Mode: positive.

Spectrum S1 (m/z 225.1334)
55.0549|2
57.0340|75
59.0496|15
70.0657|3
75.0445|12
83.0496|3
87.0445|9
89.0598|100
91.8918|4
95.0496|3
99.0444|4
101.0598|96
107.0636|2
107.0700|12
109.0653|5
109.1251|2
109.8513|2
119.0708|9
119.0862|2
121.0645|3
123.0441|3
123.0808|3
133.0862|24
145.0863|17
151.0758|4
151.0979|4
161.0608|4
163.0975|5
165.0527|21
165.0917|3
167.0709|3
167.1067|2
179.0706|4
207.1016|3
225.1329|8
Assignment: C9H21O6+; most likely C9H20O6 as [M+H]+. No structure assigned. It comes off at 28 s.
Ranked candidates for C9H20O6 [M+H]+: 3-[2-[2-(2-hydroxyethoxy)ethoxy]ethoxy]propane-1,2-diol, OCCOCCOCCOCC(O)CO 0.22 | OCCOCCOCC(O)COCCO 0.09 | 2-[2,3-bis(2-hydroxyethoxy)propoxy]ethanol, OCCOCC(COCCO)OCCO 0.04 | something else 0.65
Peaks: 57.0340: C3H5O+ | 59.0496: C3H7O+ | 75.0445: C3H7O2+ | 87.0445: C4H7O2+ | 89.0598: C4H9O2+ | 99.0444: C5H7O2+ | 101.0598: C5H9O2+ | 107.0700: C4H11O3+ | 109.0653: C7H9O+ | 119.0708: C5H11O3+ | 133.0862: C6H13O3+ loss of C3H8O3 | 145.0863: C7H13O3+ loss of C2H8O3 | 163.0975: C7H15O4+ loss of C2H6O2 | 225.1329: precursor

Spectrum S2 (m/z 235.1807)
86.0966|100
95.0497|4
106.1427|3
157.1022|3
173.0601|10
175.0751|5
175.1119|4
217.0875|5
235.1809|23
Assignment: C14H23N2O+; most likely C14H22N2O as [M+H]+. No structure assigned. It comes off at 135 s.
Peaks: 86.0966: C5H12N+ | 175.1119: C12H15O+ loss of C2H8N2 | 235.1809: precursor

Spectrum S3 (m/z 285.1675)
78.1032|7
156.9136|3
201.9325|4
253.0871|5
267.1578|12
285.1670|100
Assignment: Not annotated. It comes off at 55 s.

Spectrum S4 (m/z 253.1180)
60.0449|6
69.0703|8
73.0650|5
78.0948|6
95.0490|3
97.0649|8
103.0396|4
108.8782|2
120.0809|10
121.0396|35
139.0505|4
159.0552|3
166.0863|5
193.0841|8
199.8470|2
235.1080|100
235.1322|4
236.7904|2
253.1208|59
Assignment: No confident match or formula. It comes off at 45 s.

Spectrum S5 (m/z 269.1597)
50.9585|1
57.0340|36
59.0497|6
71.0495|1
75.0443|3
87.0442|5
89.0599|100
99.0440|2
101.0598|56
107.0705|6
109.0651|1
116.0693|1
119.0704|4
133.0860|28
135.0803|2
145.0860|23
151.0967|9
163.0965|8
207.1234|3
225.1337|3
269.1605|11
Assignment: C11H25O7+; most likely C11H24O7 as [M+H]+. No structure assigned. Class: Glycerolipids. It comes off at 40 s.
Ranked candidates for C11H24O7 [M+H]+: 1,3-bis[2-(2-hydroxyethoxy)ethoxy]propan-2-ol, OCCOCCOCC(O)COCCOCCO 0.15 | OCCOCCOCCOCC(O)COCCO (in silico) 0.08 | OCCOCCOCCOCCOCC(O)CO 0.08 | 2-[2-[1,3-bis(2-hydroxyethoxy)propan-2-yloxy]ethoxy]ethanol, OCCOCCOC(COCCO)COCCO 0.04 | something else 0.65
Peaks: 57.0340: C3H5O+ | 59.0497: C3H7O+ | 87.0442: C4H7O2+ | 89.0599: C4H9O2+ | 101.0598: C5H9O2+ | 107.0705: C4H11O3+ | 119.0704: C5H11O3+ | 133.0860: C6H13O3+ | 145.0860: C7H13O3+ | 151.0967: C6H15O4+ | 163.0965: C7H15O4+ | 269.1605: precursor

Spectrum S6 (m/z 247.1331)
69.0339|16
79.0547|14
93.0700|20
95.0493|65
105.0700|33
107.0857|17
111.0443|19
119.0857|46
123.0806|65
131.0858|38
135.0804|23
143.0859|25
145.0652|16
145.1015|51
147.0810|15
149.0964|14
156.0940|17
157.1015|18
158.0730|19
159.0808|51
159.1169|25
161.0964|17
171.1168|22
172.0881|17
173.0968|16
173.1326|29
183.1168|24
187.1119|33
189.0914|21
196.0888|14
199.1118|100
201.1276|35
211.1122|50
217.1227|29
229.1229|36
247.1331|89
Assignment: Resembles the [M+H-2H2O]+ spectrum of Dihydroartemisinin (CC1CCC2C(C)C(O)OC3OC4(C)CCC1C32OO4, m/z 249.1485); the precursor differs by -H2. 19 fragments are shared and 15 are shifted. Ion formula C15H19O3+. The scaffold is a hypothesis. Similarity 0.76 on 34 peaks. It comes off at 144 s.
Peaks: 69.0339: C4H5O+ | 79.0547: C6H7+ | 93.0700: C7H9+ | 95.0493: C6H7O+ | 105.0700: C8H9+ | 107.0857: C8H11+ | 119.0857: C9H11+ | 123.0806: C8H11O+ | 131.0858: C10H11+ | 135.0804: C9H11O+ | 143.0859: C11H11+ | 145.0652: C10H9O+ | 145.1015: C11H13+ | 147.0810: C10H11O+ | 149.0964: C10H13O+ loss of C5H6O2 | 157.1015: C12H13+ loss of C3H6O3 | 159.0808: C11H11O+ loss of C4H8O2 | 159.1169: C12H15+ loss of C3H4O3 | 161.0964: C11H13O+ loss of C4H6O2 | 171.1168: C13H15+ loss of C2H4O3 | 173.0968: C12H13O+ loss of C3H6O2 | 173.1326: C13H17+ loss of C2H2O3 | 183.1168: C14H15+ loss of CH2O2 + H2O | 187.1119: C13H15O+ loss of C2H4O2 | 189.0914: C12H13O2+ loss of C3H6O | 201.1276: C14H17O+ loss of CH2O2 | 211.1122: C15H15O+ loss of 2 H2O | 229.1229: C15H17O2+ loss of H2O | 247.1331: precursor

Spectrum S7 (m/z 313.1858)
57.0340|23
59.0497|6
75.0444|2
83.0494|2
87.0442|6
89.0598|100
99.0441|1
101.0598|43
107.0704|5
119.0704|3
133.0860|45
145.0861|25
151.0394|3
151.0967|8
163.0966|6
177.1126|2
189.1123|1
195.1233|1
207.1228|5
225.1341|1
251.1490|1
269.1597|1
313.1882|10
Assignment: C13H29O8+; most likely C13H28O8 as [M+H]+. No structure assigned. Class: Glycerolipids. It comes off at 69 s.
Ranked candidates for C13H28O8 [M+H]+: OCCOCCOCCOCC(O)COCCOCCO (in silico) 0.13 | OCCOCCOCCOCC(CO)OCCOCCO 0.08 | OCCOCCOCC(COCCO)OCCOCCO 0.04 | pentaerythritol ethoxylate (3/4 EO/OH), OCCOCC(COCCO)(COCCO)COCCO 0.03 | something else 0.72
Peaks: 57.0340: C3H5O+ | 59.0497: C3H7O+ | 87.0442: C4H7O2+ | 89.0598: C4H9O2+ | 101.0598: C5H9O2+ | 107.0704: C4H11O3+ | 133.0860: C6H13O3+ | 145.0861: C7H13O3+ | 151.0967: C6H15O4+ | 163.0966: C7H15O4+ | 207.1228: C9H19O5+ | 313.1882: precursor

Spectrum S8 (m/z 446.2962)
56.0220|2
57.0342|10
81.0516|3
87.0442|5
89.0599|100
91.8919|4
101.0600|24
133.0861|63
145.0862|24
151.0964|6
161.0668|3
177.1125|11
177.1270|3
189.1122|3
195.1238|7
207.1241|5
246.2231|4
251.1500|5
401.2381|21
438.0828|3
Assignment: C19H44NO10+; most likely C19H40O10 as [M+NH4]+. No structure assigned. It comes off at 131 s.
Peaks: 57.0342: C3H5O+ | 87.0442: C4H7O2+ | 89.0599: C4H9O2+ | 101.0600: C5H9O2+ | 133.0861: C6H13O3+ | 145.0862: C7H13O3+ | 151.0964: C6H15O4+ | 177.1125: C8H17O4+ | 195.1238: C8H19O5+ | 401.2381: C17H37O10+ loss of C2H7N

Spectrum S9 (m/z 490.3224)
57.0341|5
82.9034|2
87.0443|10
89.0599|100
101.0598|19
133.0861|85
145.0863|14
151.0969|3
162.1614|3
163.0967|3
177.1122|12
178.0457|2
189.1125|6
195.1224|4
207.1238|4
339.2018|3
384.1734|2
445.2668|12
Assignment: C21H48NO11+; most likely C21H44O11 as [M+NH4]+. No structure assigned. It comes off at 141 s.
Peaks: 57.0341: C3H5O+ | 87.0443: C4H7O2+ | 89.0599: C4H9O2+ | 101.0598: C5H9O2+ | 133.0861: C6H13O3+ | 145.0863: C7H13O3+ | 177.1122: C8H17O4+ | 189.1125: C9H17O4+

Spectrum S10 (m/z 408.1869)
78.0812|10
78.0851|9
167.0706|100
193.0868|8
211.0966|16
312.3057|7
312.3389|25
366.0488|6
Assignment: C17H30NO10+; most likely C17H26O10 as [M+NH4]+. No structure assigned. It comes off at 35 s.
Ranked candidates for C17H26O10 [M+NH4]+: Todatriol glucoside, COc1cc(CC(O)COC2OC(CO)C(O)C(O)C2O)cc(O)c1OC 0.07 | COc1cc(CC(O)CO)cc(OC)c1OC1OC(CO)C(O)C(O)C1O 0.05 | something else 0.88
Peaks: 167.0706: C9H11O3+ | 193.0868: C11H13O3+ | 211.0966: C11H15O4+

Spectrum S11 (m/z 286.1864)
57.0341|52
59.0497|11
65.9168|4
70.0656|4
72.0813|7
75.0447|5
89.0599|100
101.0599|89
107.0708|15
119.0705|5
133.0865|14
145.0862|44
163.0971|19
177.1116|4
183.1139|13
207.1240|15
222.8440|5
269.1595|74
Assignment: C11H28NO7+; most likely C11H24O7 as [M+NH4]+. No structure assigned. Class: Glycerolipids. It comes off at 35 s.
Ranked candidates for C11H24O7 [M+NH4]+: 1,3-bis[2-(2-hydroxyethoxy)ethoxy]propan-2-ol, OCCOCCOCC(O)COCCOCCO 0.30 | OCCOCCOCCOCC(O)COCCO (in silico) 0.04 | 2-[2-[2,3-bis(2-hydroxyethoxy)propoxy]ethoxy]ethanol, OCCOCCOCC(COCCO)OCCO 0.03 | OCCOCCOCC(CO)OCCOCCO (in silico) 0.03 | something else 0.60
Peaks: 57.0341: C3H5O+ | 59.0497: C3H7O+ | 75.0447: C3H7O2+ | 89.0599: C4H9O2+ | 101.0599: C5H9O2+ | 107.0708: C4H11O3+ | 119.0705: C5H11O3+ | 133.0865: C6H13O3+ | 145.0862: C7H13O3+ | 177.1116: C8H17O4+ | 269.1595: C11H25O7+ loss of NH3

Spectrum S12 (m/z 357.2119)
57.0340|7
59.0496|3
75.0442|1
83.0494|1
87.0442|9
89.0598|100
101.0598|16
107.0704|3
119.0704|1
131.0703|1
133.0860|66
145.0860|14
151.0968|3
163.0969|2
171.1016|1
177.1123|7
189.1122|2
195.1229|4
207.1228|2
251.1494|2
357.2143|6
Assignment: C15H33O9+; most likely C15H32O9 as [M+H]+. No structure assigned. Class: Glycerolipids. It comes off at 127 s.
Ranked candidates for C15H32O9 [M+H]+: 1,3-bis[2-[2-(2-hydroxyethoxy)ethoxy]ethoxy]propan-2-ol, OCCOCCOCCOCC(O)COCCOCCOCCO 0.10 | OCCOCCOCCOCCOCC(O)COCCOCCO (in silico) 0.07 | something else 0.83
Peaks: 57.0340: C3H5O+ | 87.0442: C4H7O2+ | 89.0598: C4H9O2+ | 101.0598: C5H9O2+ | 133.0860: C6H13O3+ | 145.0860: C7H13O3+ | 177.1123: C8H17O4+ | 195.1229: C8H19O5+ | 357.2143: precursor

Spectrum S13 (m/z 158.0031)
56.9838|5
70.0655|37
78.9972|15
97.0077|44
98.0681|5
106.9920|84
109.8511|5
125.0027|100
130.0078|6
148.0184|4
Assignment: Unassigned. It comes off at 91 s.

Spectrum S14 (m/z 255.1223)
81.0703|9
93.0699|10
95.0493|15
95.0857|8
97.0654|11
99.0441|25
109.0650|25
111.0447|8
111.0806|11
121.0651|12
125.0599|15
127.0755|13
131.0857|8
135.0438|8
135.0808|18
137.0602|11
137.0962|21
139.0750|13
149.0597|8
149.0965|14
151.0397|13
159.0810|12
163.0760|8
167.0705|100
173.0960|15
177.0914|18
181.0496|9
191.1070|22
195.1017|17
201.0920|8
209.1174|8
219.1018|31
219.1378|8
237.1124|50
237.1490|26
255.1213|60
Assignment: No confident match or formula. It comes off at 134 s.

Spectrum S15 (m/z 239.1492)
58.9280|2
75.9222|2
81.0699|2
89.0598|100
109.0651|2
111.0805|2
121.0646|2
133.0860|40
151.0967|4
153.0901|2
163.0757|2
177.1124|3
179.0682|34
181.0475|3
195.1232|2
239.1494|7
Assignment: The ion is C10H23O6+. Class: Organooxygen compounds. May be an in-source fragment. It comes off at 34 s.
Peaks: 89.0598: C4H9O2+ | 133.0860: C6H13O3+ | 151.0967: C6H15O4+ loss of C4H8O2 | 239.1494: precursor

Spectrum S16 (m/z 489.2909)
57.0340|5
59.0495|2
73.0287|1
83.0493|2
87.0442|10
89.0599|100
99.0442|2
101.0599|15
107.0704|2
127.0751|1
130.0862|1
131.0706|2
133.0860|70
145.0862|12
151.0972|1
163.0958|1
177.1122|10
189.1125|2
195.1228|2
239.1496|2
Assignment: The ion is C21H45O12+. It comes off at 147 s.
Peaks: 57.0340: C3H5O+ | 87.0442: C4H7O2+ | 89.0599: C4H9O2+ | 101.0599: C5H9O2+ | 133.0860: C6H13O3+ | 145.0862: C7H13O3+ | 177.1122: C8H17O4+

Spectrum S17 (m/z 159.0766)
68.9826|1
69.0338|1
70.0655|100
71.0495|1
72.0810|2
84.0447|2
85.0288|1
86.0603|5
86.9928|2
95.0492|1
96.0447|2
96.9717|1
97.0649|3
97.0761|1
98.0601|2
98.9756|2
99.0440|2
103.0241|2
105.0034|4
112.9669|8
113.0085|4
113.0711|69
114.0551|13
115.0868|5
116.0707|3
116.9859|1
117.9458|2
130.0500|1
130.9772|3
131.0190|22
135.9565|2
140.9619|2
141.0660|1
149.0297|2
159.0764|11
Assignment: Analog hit: 4-Homoectoine | CC1=NC(C(=O)O)CCCN1 | [M+H]+ | delta +1.9793 | +O -CH2. (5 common, 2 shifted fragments) Ion C6H11N2O3+, neutral C6H10N2O3. The link is tentative. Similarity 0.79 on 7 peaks. It comes off at 18 s.
Peaks: 70.0655: C4H8N+ loss of C2H3NO3 | 97.0761: C5H9N2+ loss of CH2O3 | 98.0601: C5H8NO+ loss of CH3NO2 | 99.0440: C5H7O2+ loss of CH4N2O | 113.0711: C5H9N2O+ loss of CH2O2 | 115.0868: C5H11N2O+ loss of CO2 | 141.0660: C6H9N2O2+ loss of H2O | 159.0764: precursor

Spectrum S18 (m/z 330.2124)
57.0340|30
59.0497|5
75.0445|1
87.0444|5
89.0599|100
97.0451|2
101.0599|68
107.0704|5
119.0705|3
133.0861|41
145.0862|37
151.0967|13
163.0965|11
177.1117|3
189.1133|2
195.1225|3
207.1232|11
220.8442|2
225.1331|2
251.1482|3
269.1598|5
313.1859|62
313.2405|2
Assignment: C13H32NO8+; most likely C13H28O8 as [M+NH4]+. No structure assigned. Class: Glycerolipids. It comes off at 68 s.
Ranked candidates for C13H28O8 [M+NH4]+: OCCOCCOCCOCC(O)COCCOCCO (in silico) 0.16 | OCCOCCOCCOCC(CO)OCCOCCO 0.04 | pentaerythritol ethoxylate (3/4 EO/OH), OCCOCC(COCCO)(COCCO)COCCO 0.03 | something else 0.77
Peaks: 57.0340: C3H5O+ | 59.0497: C3H7O+ | 87.0444: C4H7O2+ | 89.0599: C4H9O2+ | 101.0599: C5H9O2+ | 107.0704: C4H11O3+ | 133.0861: C6H13O3+ | 145.0862: C7H13O3+ | 151.0967: C6H15O4+ | 163.0965: C7H15O4+ | 269.1598: C11H25O7+ loss of C2H7NO | 313.1859: C13H29O8+ loss of NH3

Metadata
Species: Homo sapiens
Mass spectrometer: Q Exactive
This injection: material: skin swab
Study: Pharm vs Control Skin study
Repository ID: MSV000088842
